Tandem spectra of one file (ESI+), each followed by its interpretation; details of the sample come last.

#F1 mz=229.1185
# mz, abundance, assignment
70.0653, 4.4, C4H8N+
72.0809, 99.0, C4H10N+
83.0604, 5.5, C4H7N2+
84.0444, 73.3, C4H6NO+
84.0808, 3.2, 
86.0965, 10.7, C5H12N+
118.0863, 72.0, C5H12NO2+
138.0913, 8.0, C8H12NO+
142.0863, 4.9, C7H12NO2+
155.1176, 8.5, C8H15N2O+
183.1128, 100.0, C9H15N2O2+
229.1214, 6.8, 
Assignment: The ion is C10H17N2O4+. Class: Carboxylic acids and derivatives. (p = 1.00). RT = 1.2 min.
Possible structures for C10H16N2O4 [M+H]+ (probability): Pyroglutamylvaline, CC(C)C(NC(=O)C1CCC(=O)N1)C(=O)O, p=29% | 3-(3,6-dioxo-5-propan-2-ylpiperazin-2-yl)propanoic acid, CC(C)C1NC(=O)C(CCC(=O)O)NC1=O, p=7% | something else, p=64%

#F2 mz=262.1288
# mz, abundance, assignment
69.0337, 6.0, C4H5O+
72.0808, 50.4, C4H10N+
84.0808, 29.2, C5H10N+
85.0284, 4.6, C4H5O2+
86.0964, 17.9, C5H12N+
87.0996, 4.9, 
97.0285, 11.3, C5H5O2+
102.0912, 6.9, C5H12NO+
114.0912, 4.9, C6H12NO+
118.0862, 40.6, C5H12NO2+
127.0389, 12.9, C6H7O3+
129.1021, 9.4, 
130.0862, 35.7, C6H12NO2+
143.0577, 8.7, 
150.0913, 5.1, C9H12NO+
161.0688, 7.7, 
196.0965, 14.8, C10H14NO3+
198.1124, 29.1, C10H16NO3+
216.1230, 100.0, C10H18NO4+
234.1338, 9.3, C10H20NO5+
244.1177, 70.6, C11H18NO5+
262.1274, 38.2, C11H20NO6+ (precursor)
Assignment: The ion is C11H20NO6+. Class: Carboxylic acids and derivatives. (p = 1.00). RT = 1.1 min

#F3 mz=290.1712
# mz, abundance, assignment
70.0652, 18.8, C4H8N+
72.0809, 87.4, C4H10N+
74.0601, 12.4, C3H8NO+
86.0965, 100.0, C5H12N+
90.0550, 18.0, C3H8NO2+
101.0711, 11.8, C4H9N2O+
102.0550, 23.2, C4H8NO2+
127.0503, 10.5, C5H7N2O2+
129.1023, 10.7, C6H13N2O+
143.1180, 75.6, C7H15N2O+
155.0813, 23.0, C7H11N2O2+
157.1333, 18.5, C8H17N2O+
159.0277, 26.8, C4H5N3O4+•
171.1128, 16.7, C8H15N2O2+
173.0921, 51.5, C7H13N2O3+
173.1284, 68.8, C8H17N2O2+
175.1192, 22.3, 
177.0867, 22.1, C6H13N2O4+
187.1078, 19.7, C8H15N2O3+
187.1438, 11.9, C9H19N2O2+
201.0868, 26.0, C8H13N2O4+
201.1235, 10.3, C9H17N2O3+
Assignment: C12H24N3O5+; most likely C12H23N3O5 as [M+H]+. No structure assigned. (p = 0.91). RT = 1.1 min.
Possible structures for C12H23N3O5 [M+H]+ (probability): Gly-Thr-Ile, CCC(C)C(NC(=O)C(NC(=O)CN)C(C)O)C(=O)O, p=8% | Ser-Ala-Ile, CCC(C)C(NC(=O)C(C)NC(=O)C(N)CO)C(=O)O, p=4% | Gly-Ile-Thr, CCC(C)C(NC(=O)CN)C(=O)NC(C(=O)O)C(C)O, p=4% | something else, p=84%

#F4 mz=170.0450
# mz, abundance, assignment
56.0498, 2.8, 
84.0445, 2.9, 
114.0550, 26.8, C5H8NO2+
128.9507, 12.6, 
142.0499, 100.0, C6H8NO3+
143.0534, 3.3, 
146.9614, 7.8, 
152.0706, 10.8, 
170.0450, 7.6, C7H8NO4+ (precursor)
Assignment: The ion is C7H8NO4+. (p = 1.00). RT = 1.2 min.
Possible structures (probability): Macpca, O=C(O)CC(=O)NC1(C(=O)O)CC1 as [M+H-H2O]+, p=22% | CC(O)C(NC(=O)CC(=O)O)C(=O)O as [M+H-2H2O]+ (in silico), p=4% | something else, p=74%

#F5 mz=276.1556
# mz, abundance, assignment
60.0447, 16.8, C2H6NO+
70.0652, 7.2, C4H8N+
72.0808, 62.5, C4H10N+
84.0445, 3.2, 
84.0808, 43.1, C5H10N+
86.0965, 100.0, C5H12N+
114.0914, 6.9, C6H12NO+
129.1023, 30.6, C6H13N2O+
143.1183, 6.5, C7H15N2O+
145.0609, 3.4, 
147.1129, 3.3, 
159.1128, 96.3, C7H15N2O2+
163.0712, 21.5, C5H11N2O4+
173.1284, 22.1, C8H17N2O2+
174.9908, 4.2, 
177.0871, 27.3, C6H13N2O4+
187.1075, 10.8, C8H15N2O3+
193.0020, 4.0, 
201.1223, 5.7, 
226.8939, 11.2, 
235.1690, 7.6, 
258.1447, 3.7, 
Assignment: C11H22N3O5+; most likely C11H21N3O5 as [M+H]+. No structure assigned. (p = 1.00). RT = 1.2 min

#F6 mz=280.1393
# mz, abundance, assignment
72.0808, 32.4, C4H10N+
84.0809, 13.2, C5H10N+
86.0964, 16.9, C5H12N+
97.0284, 4.1, C5H5O2+
118.0862, 42.6, C5H12NO2+
127.0388, 8.5, C6H7O3+
130.0499, 4.9, C5H8NO3+
130.0864, 43.9, C6H12NO2+
140.0705, 4.4, C7H10NO2+
166.0532, 35.3, 
174.9688, 17.9, 
180.1019, 4.2, C10H14NO2+
182.0449, 4.4, C8H8NO4+
196.0970, 19.9, C10H14NO3+
198.1124, 15.1, C10H16NO3+
215.1389, 11.5, 
216.1230, 89.1, C10H18NO4+
226.8938, 7.7, 
234.1324, 15.8, 
244.1178, 81.7, C11H18NO5+
262.1013, 4.2, 
262.1284, 100.0, C11H20NO6+
Assignment: C11H22NO7+; most likely C11H21NO7 as [M+H]+. No structure assigned. Class: Carboxylic acids and derivatives. (p = 0.96). RT = 1.1 min.
Possible structures for C11H21NO7 [M+H]+ (probability): N-(1-Deoxy-1-fructosyl)valine, CC(C)C(NCC1(O)OC(CO)C(O)C1O)C(=O)O, p=15% | CC(C)C(NCC(=O)C(O)C(O)C(O)CO)C(=O)O, p=8% | N-(1-deoxy-fructopyranos-1-yl)-valine betaine, CC(C)C(NCC1(O)OCC(O)C(O)C1O)C(=O)O, p=7% | something else, p=70%

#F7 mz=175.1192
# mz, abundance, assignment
55.0546, 1.6, 
60.0559, 54.3, 
70.0652, 56.3, C4H8N+
71.0491, 2.9, 
72.0808, 47.8, C4H10N+
73.0841, 1.5, 
88.0757, 3.9, 
112.0869, 5.4, C5H10N3+
114.1026, 1.4, C5H12N3+
115.0866, 1.9, C5H11N2O+
116.0706, 56.0, C5H10NO2+
117.0741, 1.6, 
118.0862, 18.1, 
126.9556, 1.7, 
128.1069, 1.5, 
129.1022, 20.3, 
130.0863, 10.9, 
130.0975, 20.4, C5H12N3O+
134.0811, 4.5, 
157.1085, 4.5, C6H13N4O+
158.0924, 21.9, C6H12N3O2+
175.1190, 100.0, C6H15N4O2+ (precursor)
Assignment: C6H14N4O2, [M+H]+: Arginine or an isomer (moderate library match). N=C(N)NCCCC(N)C(=O)O. (Carboxylic acids and derivatives). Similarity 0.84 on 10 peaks. RT = 1.2 min

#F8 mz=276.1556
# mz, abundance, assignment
60.0447, 10.2, C2H6NO+
70.0651, 2.6, 
72.0808, 32.5, C4H10N+
84.0443, 3.0, 
84.0808, 11.6, C5H10N+
86.0964, 100.0, C5H12N+
114.0915, 2.8, 
129.1021, 24.7, C6H13N2O+
143.1181, 2.7, 
159.0767, 2.4, 
159.1129, 64.4, C7H15N2O2+
163.0712, 20.6, C5H11N2O4+
173.1288, 15.7, C8H17N2O2+
177.0872, 8.7, C6H13N2O4+
187.1074, 5.9, C8H15N2O3+
201.1232, 2.8, 
207.0179, 3.4, 
208.8836, 2.9, 
226.8938, 10.0, 
235.0120, 2.7, 
235.1689, 9.5, 
252.8720, 2.6, 
Assignment: C11H22N3O5+; most likely C11H21N3O5 as [M+H]+. No structure assigned. (p = 0.99). RT = 1.1 min

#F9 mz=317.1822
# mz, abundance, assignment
70.0652, 7.8, C4H8N+
72.0809, 100.0, C4H10N+
84.0809, 31.6, C5H10N+
86.0965, 43.9, C5H12N+
117.1022, 27.0, C5H13N2O+
129.1023, 29.2, C6H13N2O+
130.0501, 6.4, C5H8NO3+
131.1179, 8.1, C6H15N2O+
133.0605, 11.1, C4H9N2O3+
143.1177, 13.2, C7H15N2O+
147.0769, 10.2, C5H11N2O3+
157.1337, 10.3, C8H17N2O+
183.1131, 9.4, C9H15N2O2+
186.0873, 6.5, C7H12N3O3+
187.0717, 12.5, C7H11N2O4+
194.0813, 6.8, C10H12NO3+
200.1031, 17.0, C8H14N3O3+
201.0868, 15.2, C8H13N2O4+
204.0973, 10.2, C7H14N3O4+
211.1076, 12.5, C10H15N2O3+
218.1134, 8.3, C8H16N3O4+
228.1346, 10.7, C10H18N3O3+
Assignment: C13H25N4O5+; most likely C13H24N4O5 as [M+H]+. No structure assigned. (p = 0.99). RT = 1.2 min

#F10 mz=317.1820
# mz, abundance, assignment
70.0651, 6.5, C4H8N+
72.0808, 100.0, C4H10N+
84.0445, 4.6, C4H6NO+
84.0808, 13.5, C5H10N+
86.0964, 34.1, C5H12N+
117.1022, 26.8, C5H13N2O+
129.1022, 21.1, C6H13N2O+
130.0499, 5.1, C5H8NO3+
133.0605, 7.0, C4H9N2O3+
143.1182, 7.9, C7H15N2O+
147.0770, 6.3, C5H11N2O3+
147.1127, 4.4, C6H15N2O2+
157.1341, 7.3, C8H17N2O+
183.1131, 5.7, C9H15N2O2+
187.0715, 9.0, C7H11N2O4+
194.0816, 6.8, C10H12NO3+
200.1028, 19.3, C8H14N3O3+
201.0868, 18.7, C8H13N2O4+
204.0980, 5.7, C7H14N3O4+
211.1073, 10.2, C10H15N2O3+
218.1129, 6.5, C8H16N3O4+
228.1346, 9.5, C10H18N3O3+
Assignment: C13H25N4O5+; most likely C13H24N4O5 as [M+H]+. No structure assigned. (p = 0.99). RT = 1.3 min

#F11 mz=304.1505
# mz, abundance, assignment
55.0545, 3.2, 
70.0652, 25.3, C4H8N+
72.0808, 100.0, C4H10N+
75.0553, 3.2, 
84.0808, 9.3, C5H10N+
86.0964, 37.6, C5H12N+
90.0548, 5.5, C3H8NO2+
110.0715, 5.5, C5H8N3+
129.1020, 10.5, C6H13N2O+
143.1176, 5.2, C7H15N2O+
157.0975, 6.5, C7H13N2O2+
169.0970, 8.8, C8H13N2O2+
171.1489, 9.8, C9H19N2O+
175.1190, 7.8, 
185.0918, 5.3, C8H13N2O3+
186.1239, 3.3, 
187.0715, 21.7, C7H11N2O4+
187.1075, 6.7, C8H15N2O3+
193.0013, 6.0, 
201.1232, 16.7, C9H17N2O3+
205.0818, 8.1, C7H13N2O5+
229.1178, 7.7, C10H17N2O4+
Assignment: C12H22N3O6+; most likely C12H21N3O6 as [M+H]+. No structure assigned. (p = 0.98). RT = 1.3 min.
Possible structures for C12H21N3O6 [M+H]+ (probability): Val-Glu-Gly, CC(C)C(N)C(=O)NC(CCC(=O)O)C(=O)NCC(=O)O, p=13% | something else, p=87%

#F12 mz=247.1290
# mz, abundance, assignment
55.0546, 2.5, C4H7+
72.0808, 50.2, C4H10N+
84.0444, 7.5, C4H6NO+
86.0964, 100.0, C5H12N+
87.0996, 3.2, 
102.0549, 3.3, C4H8NO2+
118.0862, 12.1, C5H12NO2+
130.0498, 2.4, C5H8NO3+
133.0607, 6.2, C4H9N2O3+
148.0604, 14.6, C5H10NO4+
183.1128, 22.2, 
229.1179, 5.8, C10H17N2O4+
Assignment: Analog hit: Leu-Glu | CC(C)CC(N)C(=O)NC(CCC(=O)O)C(=O)O | [M+H]+ | delta -14.0157 | -CH2. That gives C10H18N2O5 ([M+H]+). Treat the relationship as a lead only. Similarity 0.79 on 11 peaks. RT = 1.2 min

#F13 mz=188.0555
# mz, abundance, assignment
56.0498, 8.8, C3H6N+
70.0653, 12.7, C4H8N+
72.0808, 54.5, C4H10N+
84.0444, 7.9, C4H6NO+
84.0809, 8.6, 
86.0963, 4.9, 
102.0548, 11.4, C4H8NO2+
114.0550, 14.1, C5H8NO2+
116.0706, 35.6, C5H10NO2+
118.0866, 4.8, 
124.1123, 4.1, 
128.0707, 12.2, 
140.0705, 10.4, 
141.0742, 28.7, 
142.0499, 100.0, C6H8NO3+
142.0753, 5.5, 
142.0864, 8.9, 
143.0535, 4.8, 
146.9964, 2.3, 
159.1133, 3.8, 
170.0449, 40.6, C7H8NO4+
188.0558, 3.4, C7H10NO5+ (precursor)
Assignment: The ion is C7H10NO5+. (p = 0.99). RT = 1.2 min

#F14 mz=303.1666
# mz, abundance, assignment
70.0653, 61.5, C4H8N+
72.0808, 100.0, C4H10N+
75.0553, 16.4, C2H7N2O+
84.0807, 17.7, C5H10N+
86.0965, 45.8, C5H12N+
90.0548, 6.2, C3H8NO2+
116.0707, 6.0, C5H10NO2+
129.1022, 24.0, C6H13N2O+
130.0499, 4.5, C5H8NO3+
133.0608, 25.8, C4H9N2O3+
143.1177, 28.7, C7H15N2O+
147.0764, 6.0, C5H11N2O3+
169.0611, 11.5, C7H9N2O3+
169.0971, 4.9, C8H13N2O2+
175.1191, 5.4, C6H15N4O2+
186.1240, 28.9, C8H16N3O2+
187.0713, 13.1, C7H11N2O4+
203.1026, 42.5, C8H15N2O4+
204.0983, 5.2, C7H14N3O4+
208.8837, 7.3, 
226.8929, 26.2, 
286.1500, 6.8, 
Assignment: C12H23N4O5+; most likely C12H22N4O5 as [M+H]+. No structure assigned. (p = 0.96). RT = 1.2 min

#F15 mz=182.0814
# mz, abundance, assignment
91.0543, 3.7, C7H7+
119.0491, 16.7, C8H7O+
123.0440, 31.3, C7H7O2+
136.0757, 100.0, C8H10NO+
137.0792, 4.1, 
147.0440, 17.7, C9H7O2+
165.0547, 50.2, C9H9O3+
166.0582, 2.3, 
182.0812, 4.4, C9H12NO3+ (precursor)
Assignment: Putatively Tyrosine (C9H11NO3, [M+H]+): NC(Cc1ccc(O)cc1)C(=O)O. Class: Carboxylic acids and derivatives. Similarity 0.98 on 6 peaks. RT = 1.1 min

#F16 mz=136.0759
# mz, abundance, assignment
90.9477, 5.4, 
91.0542, 100.0, C7H7+
92.0575, 4.7, 
107.0492, 2.9, 
109.0649, 4.0, C7H9O+
118.0651, 4.9, C8H8N+
119.0492, 66.5, C8H7O+
120.0525, 3.5, 
136.0757, 95.0, C8H10NO+ (precursor)
Assignment: The ion is C8H10NO+. Possibly formed in the source. (p = 1.00). RT = 1.1 min

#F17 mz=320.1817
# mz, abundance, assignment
60.0446, 3.0, 
72.0808, 31.9, C4H10N+
74.0601, 14.7, C3H8NO+
84.0443, 3.3, 
86.0964, 15.0, C5H12N+
90.0548, 2.3, 
101.0710, 10.3, C4H9N2O+
102.0548, 3.8, 
110.0711, 11.5, C5H8N3+
120.0655, 7.1, C4H10NO3+
128.1071, 10.8, C7H14NO+
129.1027, 3.1, 
142.1228, 3.0, 
155.1184, 2.5, 
173.0923, 3.3, 
173.1285, 100.0, C8H17N2O2+
185.0924, 6.2, C8H13N2O3+
187.1444, 7.9, C9H19N2O2+
201.1230, 16.3, C9H17N2O3+
203.1036, 2.6, 
207.0977, 3.5, 
221.1110, 2.9, 
Assignment: C13H26N3O6+; most likely C13H25N3O6 as [M+H]+. No structure assigned. Class: Polypeptides. (p = 0.98). RT = 1.1 min.
Possible structures for C13H25N3O6 [M+H]+ (probability): Thr-Val-Thr, CC(C)C(NC(=O)C(N)C(C)O)C(=O)NC(C(=O)O)C(C)O, p=46% | something else, p=54%

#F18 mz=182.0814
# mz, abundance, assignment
91.0543, 2.8, C7H7+
119.0492, 15.3, C8H7O+
123.0440, 32.9, C7H7O2+
136.0757, 100.0, C8H10NO+
137.0793, 3.2, 
147.0440, 16.9, C9H7O2+
165.0546, 47.8, C9H9O3+
182.0811, 5.3, C9H12NO3+ (precursor)
Assignment: Tyrosine, C9H11NO3, [M+H]+, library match (level 2). SMILES NC(Cc1ccc(O)cc1)C(=O)O. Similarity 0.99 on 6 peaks. RT = 1.2 min

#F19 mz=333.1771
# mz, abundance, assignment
60.0447, 38.2, C2H6NO+
70.0653, 40.8, C4H8N+
72.0808, 59.6, C4H10N+
84.0806, 8.4, C5H10N+
86.0964, 94.2, C5H12N+
105.0659, 42.7, C3H9N2O2+
129.1019, 18.6, C6H13N2O+
130.0498, 9.1, C5H8NO3+
133.0605, 27.9, C4H9N2O3+
141.1022, 10.1, C7H13N2O+
147.0763, 10.9, C5H11N2O3+
159.1130, 24.6, C7H15N2O2+
161.0922, 8.4, C6H13N2O3+
166.0536, 18.0, 
173.1284, 100.0, C8H17N2O2+
183.1130, 23.5, C9H15N2O2+
187.1080, 21.0, C8H15N2O3+
201.1235, 29.0, C9H17N2O3+
203.0657, 17.3, C7H11N2O5+
216.0985, 21.5, C8H14N3O4+
229.1177, 10.1, C10H17N2O4+
237.0911, 9.6, 
Assignment: C13H25N4O6+; most likely C13H24N4O6 as [M+H]+. No structure assigned. (p = 0.98). RT = 1.2 min

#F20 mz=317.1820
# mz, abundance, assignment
70.0652, 17.2, C4H8N+
72.0809, 100.0, C4H10N+
84.0808, 38.7, C5H10N+
86.0964, 61.5, C5H12N+
90.0553, 10.3, C3H8NO2+
117.1023, 24.5, C5H13N2O+
129.1024, 31.9, C6H13N2O+
130.0498, 17.7, C5H8NO3+
143.1177, 55.8, C7H15N2O+
147.0763, 18.5, C5H11N2O3+
148.0605, 13.9, C5H10NO4+
182.1290, 16.0, C9H16N3O+
183.1129, 17.0, C9H15N2O2+
187.0710, 6.3, C7H11N2O4+
200.1030, 14.1, C8H14N3O3+
200.1389, 5.5, C9H18N3O2+
201.0871, 19.1, C8H13N2O4+
204.0986, 20.9, C7H14N3O4+
210.1232, 6.0, C10H16N3O2+
211.1072, 13.0, C10H15N2O3+
218.1130, 11.1, C8H16N3O4+
228.1343, 11.4, C10H18N3O3+
Assignment: C13H25N4O5+; most likely C13H24N4O5 as [M+H]+. No structure assigned. (p = 0.98). RT = 1.1 min

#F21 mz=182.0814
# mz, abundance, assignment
91.0542, 3.0, C7H7+
119.0491, 15.1, C8H7O+
123.0440, 31.6, C7H7O2+
136.0757, 100.0, C8H10NO+
137.0788, 3.8, 
147.0440, 18.3, C9H7O2+
165.0547, 48.4, C9H9O3+
166.0578, 2.6, 
182.0812, 5.2, C9H12NO3+ (precursor)
Assignment: Putatively Tyrosine (C9H11NO3, [M+H]+): NC(Cc1ccc(O)cc1)C(=O)O. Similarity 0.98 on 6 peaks. RT = 1.3 min

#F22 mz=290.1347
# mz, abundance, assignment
70.0653, 4.6, C4H8N+
72.0808, 89.7, C4H10N+
74.0600, 4.2, C3H8NO+
86.0964, 21.9, C5H12N+
88.0393, 7.2, C3H6NO2+
101.0709, 26.5, C4H9N2O+
118.0862, 57.2, C5H12NO2+
127.0502, 100.0, C5H7N2O2+
143.1177, 8.4, C7H15N2O+
145.0607, 34.5, C5H9N2O3+
152.0706, 3.5, 
169.0974, 5.8, C8H13N2O2+
173.0558, 21.4, C6H9N2O4+
173.1284, 19.8, C8H17N2O2+
175.1198, 4.7, 
176.1217, 3.5, 
177.0870, 6.5, C6H13N2O4+
187.1077, 10.8, C8H15N2O3+
198.0761, 4.3, C9H12NO4+
215.1026, 3.9, 
226.1183, 4.6, C10H16N3O3+
233.1130, 8.3, C9H17N2O5+
Assignment: C11H20N3O6+; most likely C11H19N3O6 as [M+H]+. No structure assigned. (p = 1.00). RT = 1.3 min.
Possible structures for C11H19N3O6 [M+H]+ (probability): Gly-Asp-Val, CC(C)C(NC(=O)C(CC(=O)O)NC(=O)CN)C(=O)O, p=47% | something else, p=53%

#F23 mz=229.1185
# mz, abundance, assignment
55.0546, 2.4, 
70.0652, 2.7, 
72.0809, 93.1, C4H10N+
83.0604, 2.2, 
84.0444, 76.5, C4H6NO+
86.0965, 13.6, C5H12N+
118.0863, 76.5, C5H12NO2+
138.0913, 7.7, C8H12NO+
142.0859, 2.5, 
155.1178, 8.3, C8H15N2O+
183.1129, 100.0, C9H15N2O2+
184.1157, 2.7, 
229.1204, 6.6, C10H17N2O4+ (precursor)
Assignment: The ion is C10H17N2O4+. Class: Carboxylic acids and derivatives. (p = 1.00). RT = 1.3 min.
Possible structures for C10H16N2O4 [M+H]+ (probability): Pyroglutamylvaline, CC(C)C(NC(=O)C1CCC(=O)N1)C(=O)O, p=29% | 3-(3,6-dioxo-5-propan-2-ylpiperazin-2-yl)propanoic acid, CC(C)C1NC(=O)C(CCC(=O)O)NC1=O, p=7% | something else, p=64%

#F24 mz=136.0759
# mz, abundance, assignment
90.9477, 5.1, 
91.0542, 100.0, C7H7+
92.0576, 4.2, 
107.0491, 3.1, 
109.0648, 3.2, 
118.0651, 5.2, C8H8N+
119.0491, 71.0, C8H7O+
120.0525, 3.8, 
136.0757, 98.4, C8H10NO+ (precursor)
Assignment: The ion is C8H10NO+. Possibly formed in the source. (p = 1.00). RT = 1.2 min

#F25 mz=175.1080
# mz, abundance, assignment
55.0546, 2.1, C4H7+
60.0559, 31.5, 
70.0652, 33.3, C4H8N+
72.0808, 100.0, C4H10N+
112.0871, 3.1, 
116.0706, 34.8, C5H10NO2+
118.0862, 61.5, C5H12NO2+
128.1069, 3.1, 
129.1022, 61.4, C6H13N2O+
130.0865, 3.8, C6H12NO2+
130.0975, 13.7, 
157.0973, 2.1, C7H13N2O2+
157.1087, 2.9, 
158.0925, 14.4, 
Assignment: Formula C7H14N2O3, ion [M+H]+. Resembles Gly-Val (CC(C)C(N=C(O)CN)C(=O)O) but not peak for peak; possibly an isomer. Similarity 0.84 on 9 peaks. RT = 1.1 min

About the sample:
Organism listed for the study: Mammalia
Mass spectrometer: Q Exactive
Sample metadata: material: in vitro digested food; extract: 50% methanol; method: LC-MS/MS, Q Exactive, DDA
Study: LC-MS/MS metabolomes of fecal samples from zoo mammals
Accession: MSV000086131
